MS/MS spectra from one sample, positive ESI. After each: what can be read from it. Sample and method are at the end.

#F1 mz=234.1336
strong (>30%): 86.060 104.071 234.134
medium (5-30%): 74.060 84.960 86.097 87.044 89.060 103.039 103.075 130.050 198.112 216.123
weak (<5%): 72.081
Formula C10H19NO5, ion [M+H]+. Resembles Hopantenic acid (CC(C)(CO)C(O)C(=O)NCCCC(=O)O) but not peak for peak; possibly an isomer. Compound class: Carboxylic acids and derivatives. Elutes at 49 s.
Peaks:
  234.134 precursor
  216.123 C10H18NO4+
  198.112 C10H16NO3+
  130.050 C5H8NO3+
  104.071 C4H10NO2+
  103.075 C5H11O2+
  87.044 C4H7O2+
  86.060 C4H8NO+

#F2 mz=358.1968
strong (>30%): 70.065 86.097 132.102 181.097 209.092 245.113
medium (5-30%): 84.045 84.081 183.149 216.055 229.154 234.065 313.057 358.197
Likely formula C16H27N3O6 ([M+H]+, ion C16H28N3O6+). Estimated probability 0.93. Elutes at 52 s.
Peaks:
  358.197 precursor
  245.113 C10H17N2O5+
  229.154 C11H21N2O3+
  209.092 C10H13N2O3+
  183.149 C10H19N2O+
  181.097 C9H13N2O2+
  132.102 C6H14NO2+
  86.097 C5H12N+
  84.081 C5H10N+
  84.045 C4H6NO+
  70.065 C4H8N+

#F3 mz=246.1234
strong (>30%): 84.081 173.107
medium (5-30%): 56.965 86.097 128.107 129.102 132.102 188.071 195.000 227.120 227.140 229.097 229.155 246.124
Tentative composition C13H16N3O2+. Estimated probability 0.81. Elutes at 56 s.
Peaks:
  246.124 precursor
  229.097 C13H13N2O2+
  188.071 C11H10NO2+
  173.107 C11H13N2+
  86.097 C5H12N+
  84.081 C5H10N+

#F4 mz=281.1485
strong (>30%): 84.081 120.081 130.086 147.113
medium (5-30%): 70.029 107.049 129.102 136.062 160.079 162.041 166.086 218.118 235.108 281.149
Composition C14H21N2O4+; not identified further. Likely class: Carboxylic acids and derivatives. Estimated probability 1.00. Elutes at 60 s.
Peaks:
  281.149 precursor
  235.108 C12H15N2O3+
  218.118 C13H16NO2+
  166.086 C9H12NO2+
  147.113 C6H15N2O2+
  130.086 C6H12NO2+
  129.102 C6H13N2O+
  120.081 C8H10N+
  107.049 C7H7O+
  84.081 C5H10N+
  70.029 C3H4NO+

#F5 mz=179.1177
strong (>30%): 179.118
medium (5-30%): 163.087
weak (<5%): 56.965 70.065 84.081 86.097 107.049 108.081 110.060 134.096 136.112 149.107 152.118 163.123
Composition C10H15N2O+; not identified further. Estimated probability 0.98. Elutes at 61 s.
Peaks:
  179.118 precursor
  163.087 C9H11N2O+
  149.107 C9H13N2+
  136.112 C9H14N+
  134.096 C9H12N+
  110.060 C6H8NO+
  108.081 C7H10N+
  107.049 C7H7O+
  86.097 C5H12N+
  84.081 C5H10N+
  70.065 C4H8N+

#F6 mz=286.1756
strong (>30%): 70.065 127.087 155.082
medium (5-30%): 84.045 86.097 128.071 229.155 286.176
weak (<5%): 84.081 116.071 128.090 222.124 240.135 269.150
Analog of diprotin A (CCC(C)C(N)C(=O)N1CCCC1C(=O)NC(C(=O)O)C(C)CC); mass difference -56.0626, -C4H8. So [M+H]+ of C13H23N3O4. Treat the relationship as a lead only. Elutes at 61 s.
Peaks:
  286.176 precursor
  229.155 C11H21N2O3+
  155.082 C7H11N2O2+
  127.087 C6H11N2O+
  116.071 C5H10NO2+
  86.097 C5H12N+
  84.081 C5H10N+
  84.045 C4H6NO+
  70.065 C4H8N+

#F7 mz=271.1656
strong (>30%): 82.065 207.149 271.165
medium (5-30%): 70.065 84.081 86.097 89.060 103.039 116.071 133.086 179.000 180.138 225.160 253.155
Tentative composition C13H23N2O4+. Estimated probability 0.76. Elutes at 61 s.
Peaks:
  271.165 precursor
  253.155 C13H21N2O3+
  225.160 C12H21N2O2+
  207.149 C12H19N2O+
  180.138 C11H18NO+
  116.071 C5H10NO2+
  103.039 C4H7O3+
  89.060 C4H9O2+
  86.097 C5H12N+
  84.081 C5H10N+
  82.065 C5H8N+
  70.065 C4H8N+

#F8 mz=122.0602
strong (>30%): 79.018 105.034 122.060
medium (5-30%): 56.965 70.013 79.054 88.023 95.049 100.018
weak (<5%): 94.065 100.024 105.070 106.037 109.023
Composition C7H8NO+; not identified further. Estimated probability 1.00. Elutes at 62 s.
Peaks:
  122.060 precursor
  105.034 C7H5O+
  95.049 C6H7O+
  94.065 C6H8N+
  79.054 C6H7+
  79.018 C5H3O+

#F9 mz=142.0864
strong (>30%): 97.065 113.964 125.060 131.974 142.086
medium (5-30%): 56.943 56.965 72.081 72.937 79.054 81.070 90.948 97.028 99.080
Composition C7H12NO2+; not identified further. Estimated probability 0.98. Elutes at 64 s.
Peaks:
  142.086 precursor
  125.060 C7H9O2+
  99.080 C6H11O+
  97.065 C6H9O+
  97.028 C5H5O2+
  81.070 C6H9+
  79.054 C6H7+
  72.081 C4H10N+

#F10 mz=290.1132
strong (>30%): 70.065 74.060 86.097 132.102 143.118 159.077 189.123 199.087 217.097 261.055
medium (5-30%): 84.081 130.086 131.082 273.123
Tentative composition C14H16N3O4+. Estimated probability 0.69. Elutes at 65 s.
Peaks:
  217.097 C12H13N2O2+
  199.087 C12H11N2O+
  159.077 C6H11N2O3+
  131.082 C5H11N2O2+
  130.086 C6H12NO2+
  84.081 C5H10N+
  74.060 C3H8NO+
  70.065 C4H8N+

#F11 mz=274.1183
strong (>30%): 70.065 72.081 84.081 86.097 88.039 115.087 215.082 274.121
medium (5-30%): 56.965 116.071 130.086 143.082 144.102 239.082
Tentative composition C14H16N3O3+. Estimated probability 0.88. Elutes at 68 s.
Peaks:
  274.121 precursor
  239.082 C14H11N2O2+
  215.082 C12H11N2O2+
  143.082 C6H11N2O2+
  130.086 C6H12NO2+
  116.071 C5H10NO2+
  115.087 C5H11N2O+
  88.039 C3H6NO2+
  84.081 C5H10N+
  72.081 C4H10N+
  70.065 C4H8N+

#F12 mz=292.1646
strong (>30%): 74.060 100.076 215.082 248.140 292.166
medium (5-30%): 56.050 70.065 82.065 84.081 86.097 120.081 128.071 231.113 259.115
Tentative composition C15H22N3O3+. Estimated probability 0.59. Elutes at 69 s.
Peaks:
  292.166 precursor
  248.140 C13H18N3O2+
  231.113 C13H15N2O2+
  215.082 C12H11N2O2+
  128.071 C6H10NO2+
  120.081 C8H10N+
  100.076 C5H10NO+
  86.097 C5H12N+
  84.081 C5H10N+
  82.065 C5H8N+
  74.060 C3H8NO+
  70.065 C4H8N+
  56.050 C3H6N+

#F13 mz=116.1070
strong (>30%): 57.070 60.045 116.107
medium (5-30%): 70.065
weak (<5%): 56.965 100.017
Composition C6H14NO+; not identified further. Likely class: Carboxylic acids and derivatives. Estimated probability 1.00. Elutes at 69 s.
Peaks:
  116.107 precursor
  70.065 C4H8N+
  60.045 C2H6NO+
  57.070 C4H9+

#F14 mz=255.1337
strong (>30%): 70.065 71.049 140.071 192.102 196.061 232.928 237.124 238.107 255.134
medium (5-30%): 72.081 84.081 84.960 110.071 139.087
Likely formula C12H18N2O4 ([M+H]+, ion C12H19N2O4+). Estimated probability 0.84. Elutes at 70 s.
Peaks:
  255.134 precursor
  238.107 C12H16NO4+
  237.124 C12H17N2O3+
  196.061 C9H10NO4+
  192.102 C11H14NO2+
  140.071 C7H10NO2+
  139.087 C7H11N2O+
  84.081 C5H10N+
  72.081 C4H10N+
  71.049 C4H7O+
  70.065 C4H8N+

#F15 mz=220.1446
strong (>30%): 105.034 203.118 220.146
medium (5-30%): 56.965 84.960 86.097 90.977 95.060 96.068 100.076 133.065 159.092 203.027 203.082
Likely formula C12H14N2O ([M+NH4]+, ion C12H18N3O+). Estimated probability 0.84. Elutes at 77 s.
Peaks:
  220.146 precursor
  203.118 C12H15N2O+
  159.092 C10H11N2+
  133.065 C9H9O+
  105.034 C7H5O+
  100.076 C5H10NO+
  95.060 C5H7N2+
  86.097 C5H12N+

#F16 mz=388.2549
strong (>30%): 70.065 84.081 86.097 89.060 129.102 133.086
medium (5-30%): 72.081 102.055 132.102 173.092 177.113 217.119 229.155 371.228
Composition C17H34N5O5+; not identified further. Estimated probability 0.90. Elutes at 82 s.
Peaks:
  371.228 C17H31N4O5+
  229.155 C11H21N2O3+
  217.119 C9H17N2O4+
  173.092 C7H13N2O3+
  132.102 C6H14NO2+
  129.102 C6H13N2O+
  102.055 C4H8NO2+
  86.097 C5H12N+
  84.081 C5H10N+
  72.081 C4H10N+
  70.065 C4H8N+

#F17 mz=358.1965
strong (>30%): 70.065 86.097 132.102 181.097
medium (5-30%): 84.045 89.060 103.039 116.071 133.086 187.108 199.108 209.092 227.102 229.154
Likely formula C16H27N3O6 ([M+H]+, ion C16H28N3O6+). Estimated probability 0.94. Elutes at 82 s.
Peaks:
  229.154 C11H21N2O3+
  227.102 C10H15N2O4+
  209.092 C10H13N2O3+
  199.108 C9H15N2O3+
  187.108 C8H15N2O3+
  181.097 C9H13N2O2+
  132.102 C6H14NO2+
  116.071 C5H10NO2+
  103.039 C4H7O3+
  89.060 C4H9O2+
  86.097 C5H12N+
  84.045 C4H6NO+
  70.065 C4H8N+
Structure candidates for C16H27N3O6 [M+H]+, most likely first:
  Glu-Pro-Ile, CCC(C)C(NC(=O)C1CCCN1C(=O)C(N)CCC(=O)O)C(=O)O 7%
  Glu-Pro-Leu, CC(C)CC(NC(=O)C1CCCN1C(=O)C(N)CCC(=O)O)C(=O)O 7%
  Glu-Ile-Pro, CCC(C)C(NC(=O)C(N)CCC(=O)O)C(=O)N1CCCC1C(=O)O 6%
  none of these 80%

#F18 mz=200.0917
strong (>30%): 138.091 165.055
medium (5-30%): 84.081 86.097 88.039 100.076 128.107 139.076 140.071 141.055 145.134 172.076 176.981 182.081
Composition C9H14NO4+; not identified further. Estimated probability 0.98. Elutes at 84 s.
Peaks:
  182.081 C9H12NO3+
  165.055 C9H9O3+
  141.055 C7H9O3+
  140.071 C7H10NO2+
  139.076 C8H11O2+
  138.091 C8H12NO+
  128.107 C7H14NO+
  100.076 C5H10NO+
  88.039 C3H6NO2+
  86.097 C5H12N+
  84.081 C5H10N+

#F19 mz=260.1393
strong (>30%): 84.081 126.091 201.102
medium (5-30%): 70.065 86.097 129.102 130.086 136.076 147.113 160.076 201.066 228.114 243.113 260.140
Likely formula C14H17N3O2 ([M+H]+, ion C14H18N3O2+). Estimated probability 0.79. Elutes at 84 s.
Peaks:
  260.140 precursor
  243.113 C14H15N2O2+
  228.114 C13H14N3O+
  201.102 C12H13N2O+
  201.066 C11H9N2O2+
  160.076 C10H10NO+
  136.076 C8H10NO+
  130.086 C6H12NO2+
  129.102 C6H13N2O+
  126.091 C7H12NO+
  86.097 C5H12N+
  84.081 C5H10N+
  70.065 C4H8N+

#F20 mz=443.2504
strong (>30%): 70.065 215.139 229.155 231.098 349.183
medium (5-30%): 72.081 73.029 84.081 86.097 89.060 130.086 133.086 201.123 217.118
Likely formula C20H34N4O7 ([M+H]+, ion C20H35N4O7+). Likely class: Polypeptides. Estimated probability 0.96. Elutes at 85 s.
Peaks:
  231.098 C9H15N2O5+
  229.155 C11H21N2O3+
  217.118 C9H17N2O4+
  215.139 C10H19N2O3+
  201.123 C9H17N2O3+
  130.086 C6H12NO2+
  89.060 C4H9O2+
  86.097 C5H12N+
  84.081 C5H10N+
  73.029 C3H5O2+
  72.081 C4H10N+
  70.065 C4H8N+

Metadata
Source: Homo sapiens
MS platform: Q Exactive
Study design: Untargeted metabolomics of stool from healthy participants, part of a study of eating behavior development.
Material: stool
Clinical group: healthy
Method: C18 RP-UHPLC, Q Exactive, positive mode
Extract: ethanol-water (9:1)
Data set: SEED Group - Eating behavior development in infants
